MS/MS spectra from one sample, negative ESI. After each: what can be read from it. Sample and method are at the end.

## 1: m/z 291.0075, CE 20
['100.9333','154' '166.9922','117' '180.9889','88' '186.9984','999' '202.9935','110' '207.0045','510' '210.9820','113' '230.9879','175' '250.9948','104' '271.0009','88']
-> Unknown. Elutes at 713 s.

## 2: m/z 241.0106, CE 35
['68.9954','334'[CF3- (C5H4F4O2 lost)] '87.0085','180' '92.9955','283'[C3F3- (C3H4F4O2 lost)] '116.9953','734'[C5F3- (CH4F4O2 lost)] '132.9902','514' '137.0015','999'[C5HF4- (CH3F3O2 lost)] '149.0090','208' '154.9922','316'[C5F5- (CH4F2O2 lost)] '157.0077','413'[C5H2F5- (CH2F2O2 lost)] '223.0276','161']
-> The ion is C6H4F7O2-. Estimated probability 1.00. Elutes at 700 s.

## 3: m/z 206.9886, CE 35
['44.9978','331'[CHO2- (C4F6 lost)] '68.9954','999'[CF3- (C4HF3O2 lost)] '73.9458','79' '75.0029','177' '92.9954','465'[C3F3- (C2HF3O2 lost)] '99.0047','99'[C5HF2- (F4O2 lost)] '101.9406','106' '116.9953','102'[C5F3- (HF3O2 lost)] '118.9925','489'[C2F5- (C3HFO2 lost)] '136.9851','480'[C4F3O2- (CHF3 lost)]]
-> The ion is C5HF6O2-. Estimated probability 0.96. Elutes at 690 s.

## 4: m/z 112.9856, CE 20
['44.9979','685' '68.9955','999'[CF3- (CO2 lost)] '112.9853','26'[C2F3O2- (precursor)]]
-> The ion is C2F3O2-. Possibly formed in the source. Estimated probability 0.98. Elutes at 688 s.

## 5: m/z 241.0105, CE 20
['62.9885','361'[CFO2- (C5H4F6 lost)] '87.0084','399' '92.9954','168'[C3F3- (C3H4F4O2 lost)] '104.9536','193' '130.9919','206' '137.0016','567'[C5HF4- (CH3F3O2 lost)] '157.0078','999'[C5H2F5- (CH2F2O2 lost)] '177.0141','203'[C5H3F6- (CHFO2 lost)] '180.9912','203' '220.9841','259']
-> The ion is C6H4F7O2-. Estimated probability 0.99. Elutes at 691 s.

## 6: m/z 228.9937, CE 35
['44.9978','25' '57.0342','31' '59.0135','38' '68.9954','483'[CF3- (C3H3F3O4 lost)] '92.9954','133'[C3F3- (CH3F3O4 lost)] '94.9944','14' '112.9852','999'[C2F3O2- (C2H3F3O2 lost)] '140.9953','13' '142.9920','70'[C4F5- (H3FO4 lost)] '161.0018','14']
-> The ion is C4H3F6O4-. Likely class: Organooxygen compounds. Estimated probability 0.99. Elutes at 703 s.

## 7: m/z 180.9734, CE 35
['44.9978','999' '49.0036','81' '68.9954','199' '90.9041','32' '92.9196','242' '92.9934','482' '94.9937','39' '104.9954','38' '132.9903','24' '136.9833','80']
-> Unassigned. Elutes at 689 s.

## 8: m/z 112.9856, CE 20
['44.9978','697' '68.9954','999'[CF3- (CO2 lost)] '112.9852','27'[C2F3O2- (precursor)]]
-> The ion is C2F3O2-. Possibly formed in the source. Estimated probability 0.98. Elutes at 701 s.

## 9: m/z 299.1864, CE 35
['57.0342','402'[C3H5O-] '59.0135','999'[C2H3O2-] '71.0499','980'[C4H7O-] '83.0499','878'[C5H7O-] '87.0084','431'[C3H3O3-] '97.0655','688'[C6H9O-] '109.0657','393'[C7H9O- (C9H18O4 lost)] '151.0173','400' '157.0865','310'[C8H13O3- (C8H14O2 lost)] '175.0011','335']
-> C16H27O5-; most likely C16H28O5 as [M-H]-. No structure assigned. Estimated probability 0.90. Elutes at 698 s.

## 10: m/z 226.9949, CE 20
['73.0292','121' '92.9954','128'[C3F3- (C2H2F4O2 lost)] '97.0656','130' '130.9832','266' '139.1125','242' '142.9921','999'[C4F5- (CH2F2O2 lost)] '158.9783','141' '162.9984','923'[C4HF6- (CHFO2 lost)] '165.1281','119' '181.0093','95']
-> The ion is C5H2F7O2-. Estimated probability 0.99. Elutes at 699 s.

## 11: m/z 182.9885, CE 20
['68.9954','609'[CF3- (C2HF3O2 lost)] '112.9852','999'[C2F3O2- (CHF3 lost)] '116.9953','20']
-> The ion is C3HF6O2-. Estimated probability 0.95. Elutes at 696 s.

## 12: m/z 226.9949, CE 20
['59.0136','124' '72.9929','98' '73.0292','96' '92.9954','121'[C3F3- (C2H2F4O2 lost)] '97.0655','137' '130.9832','112' '139.1124','218' '142.9921','999'[C4F5- (CH2F2O2 lost)] '158.9781','152' '162.9983','975'[C4HF6- (CHFO2 lost)]]
-> The ion is C5H2F7O2-. Estimated probability 0.99. Elutes at 694 s.

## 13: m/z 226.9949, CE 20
['57.0343','95' '92.9956','106'[C3F3- (C2H2F4O2 lost)] '97.0656','187' '130.9833','190' '139.1126','121' '142.9921','999'[C4F5- (CH2F2O2 lost)] '158.9778','162' '162.9982','599'[C4HF6- (CHFO2 lost)] '165.1282','85' '183.1388','85']
-> The ion is C5H2F7O2-. Estimated probability 0.99. Elutes at 709 s.

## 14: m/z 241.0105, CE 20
['62.9885','281'[CFO2- (C5H4F6 lost)] '87.0084','251' '92.9954','180'[C3F3- (C3H4F4O2 lost)] '116.9954','180'[C5F3- (CH4F4O2 lost)] '137.0017','578' '154.9924','182' '157.0079','999'[C5H2F5- (CH2F2O2 lost)] '180.9911','265' '212.1651','195' '213.1683','182']
-> The ion is C6H4F7O2-. Estimated probability 0.99. Elutes at 686 s.

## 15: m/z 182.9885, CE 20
['68.9955','558'[CF3- (C2HF3O2 lost)] '94.9168','13' '112.9852','999'[C2F3O2- (CHF3 lost)] '116.9954','45']
-> The ion is C3HF6O2-. Estimated probability 0.92. Elutes at 710 s.

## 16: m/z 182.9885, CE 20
['68.9954','590'[CF3- (C2HF3O2 lost)] '112.9852','999'[C2F3O2- (CHF3 lost)] '116.9954','36' '182.9873','13'[C3HF6O2- (precursor)]]
-> The ion is C3HF6O2-. Estimated probability 1.00. Elutes at 705 s.

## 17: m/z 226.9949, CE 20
['57.0343','136' '92.9954','105'[C3F3- (C2H2F4O2 lost)] '97.0655','241' '130.9832','258' '137.8986','91' '139.1123','239' '142.9921','999'[C4F5- (CH2F2O2 lost)] '158.9780','210' '162.9984','669'[C4HF6- (CHFO2 lost)] '186.9995','102']
-> The ion is C5H2F7O2-. Estimated probability 0.99. Elutes at 713 s.

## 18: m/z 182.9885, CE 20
['68.9954','597'[CF3- (C2HF3O2 lost)] '94.9167','12' '112.9851','999'[C2F3O2- (CHF3 lost)] '116.9953','40']
-> The ion is C3HF6O2-. Estimated probability 0.92. Elutes at 701 s.

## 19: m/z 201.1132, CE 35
['57.0342','288'[C3H5O- (C7H12O3 lost)] '59.0135','226'[C2H3O2- (C8H14O2 lost)] '66.9987','178' '92.9956','187' '94.9935','232' '104.9953','270' '132.9902','310' '137.0967','431'[C9H13O- (CH2O2 + H2O lost)] '139.1124','999'[C9H15O- (CH2O3 lost)] '160.9850','136']
-> C10H17O4-; most likely C10H18O4 as [M-H]-. No structure assigned. Likely class: Fatty Acyls. Estimated probability 0.94. Elutes at 705 s.

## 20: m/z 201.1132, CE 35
['57.0342','365'[C3H5O- (C7H12O3 lost)] '59.0136','71'[C2H3O2- (C8H14O2 lost)] '97.0657','65'[C6H9O- (C4H8O3 lost)] '100.9532','86' '104.9954','79' '111.0810','117'[C7H11O- (C3H6O3 lost)] '116.9482','60' '132.9902','102' '137.0967','149'[C9H13O- (CH2O2 + H2O lost)] '139.1123','999'[C9H15O- (CH2O3 lost)]]
-> C10H17O4-; most likely C10H18O4 as [M-H]-. No structure assigned. Estimated probability 0.97. Elutes at 695 s.

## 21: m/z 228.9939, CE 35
['44.9979','26' '57.0343','18' '59.0135','18' '68.9955','488'[CF3- (C3H3F3O4 lost)] '75.0049','10' '92.9955','75'[C3F3- (CH3F3O4 lost)] '94.9945','11' '112.9852','999'[C2F3O2- (C2H3F3O2 lost)] '140.9954','11' '142.9921','28']
-> The ion is C4H3F6O4-. Likely class: Organooxygen compounds. Estimated probability 0.99. Elutes at 698 s.

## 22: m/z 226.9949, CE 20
['62.9885','86'[CFO2- (C4H2F6 lost)] '68.9956','65'[CF3- (C4H2F4O2 lost)] '92.9955','86'[C3F3- (C2H2F4O2 lost)] '97.0655','92' '130.9831','115' '139.1124','271' '142.9921','999'[C4F5- (CH2F2O2 lost)] '158.9781','142' '162.9984','835'[C4HF6- (CHFO2 lost)] '183.1020','71']
-> The ion is C5H2F7O2-. Estimated probability 0.99. Elutes at 689 s.

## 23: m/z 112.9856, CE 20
['44.9979','689' '68.9955','999'[CF3- (CO2 lost)] '112.9853','31'[C2F3O2- (precursor)]]
-> The ion is C2F3O2-. Likely class: Carboxylic acids and derivatives. Possibly formed in the source. Estimated probability 0.98. Elutes at 697 s.

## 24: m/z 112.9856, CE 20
['44.9978','748' '68.9955','999'[CF3- (CO2 lost)] '112.9852','29'[C2F3O2- (precursor)]]
-> The ion is C2F3O2-. Likely class: Carboxylic acids and derivatives. Possibly formed in the source. Estimated probability 0.98. Elutes at 710 s.

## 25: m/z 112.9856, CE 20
['44.9978','735' '68.9955','999'[CF3- (CO2 lost)] '112.9853','27'[C2F3O2- (precursor)]]
-> The ion is C2F3O2-. Possibly formed in the source. Estimated probability 0.98. Elutes at 706 s.

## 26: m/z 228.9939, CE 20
['59.0135','22' '68.9955','85'[CF3- (C3H3F3O4 lost)] '83.0500','11' '92.9954','15' '94.9947','28' '112.9853','999'[C2F3O2- (C2H3F3O2 lost)] '132.9914','26' '171.1023','11' '182.9883','188'[C3HF6O2- (CH2O2 lost)]]
-> The ion is C4H3F6O4-. Likely class: Organooxygen compounds. Estimated probability 0.99. Elutes at 689 s.

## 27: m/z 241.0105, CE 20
['62.9885','214'[CFO2- (C5H4F6 lost)] '87.0084','289' '104.9536','202' '116.9954','245'[C5F3- (CH4F4O2 lost)] '130.9922','182' '137.0015','663'[C5HF4- (CH3F3O2 lost)] '157.0078','999'[C5H2F5- (CH2F2O2 lost)] '180.9913','189' '196.9833','212'[C4F7O- (C2H4O lost)] '223.0276','412']
-> The ion is C6H4F7O2-. Estimated probability 0.99. Elutes at 695 s.

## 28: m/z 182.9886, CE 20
['68.9954','599'[CF3- (C2HF3O2 lost)] '94.9167','11' '112.9852','999'[C2F3O2- (CHF3 lost)] '116.9954','17']
-> The ion is C3HF6O2-. Estimated probability 0.99. Elutes at 687 s.

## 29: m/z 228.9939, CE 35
['44.9978','24' '59.0135','14' '68.9954','467'[CF3- (C3H3F3O4 lost)] '92.9954','30' '94.9946','14' '112.9852','999'[C2F3O2- (C2H3F3O2 lost)]]
-> The ion is C4H3F6O4-. Likely class: Organooxygen compounds. Estimated probability 0.99. Elutes at 693 s.

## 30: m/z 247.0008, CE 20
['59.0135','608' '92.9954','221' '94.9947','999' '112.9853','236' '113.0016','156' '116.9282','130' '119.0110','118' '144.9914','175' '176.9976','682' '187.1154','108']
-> Not annotated. Elutes at 712 s.

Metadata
Sample origin: Homo sapiens
Acquired on: Thermo Orbitrap Fusion Lumos Tribrid
Preparation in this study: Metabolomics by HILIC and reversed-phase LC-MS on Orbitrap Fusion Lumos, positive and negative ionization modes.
Material: CAR-T cells
Treatment: rapamycin (mTOR inhibitor)
Health: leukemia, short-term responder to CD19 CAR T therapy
Method: reversed-phase negative mode
Data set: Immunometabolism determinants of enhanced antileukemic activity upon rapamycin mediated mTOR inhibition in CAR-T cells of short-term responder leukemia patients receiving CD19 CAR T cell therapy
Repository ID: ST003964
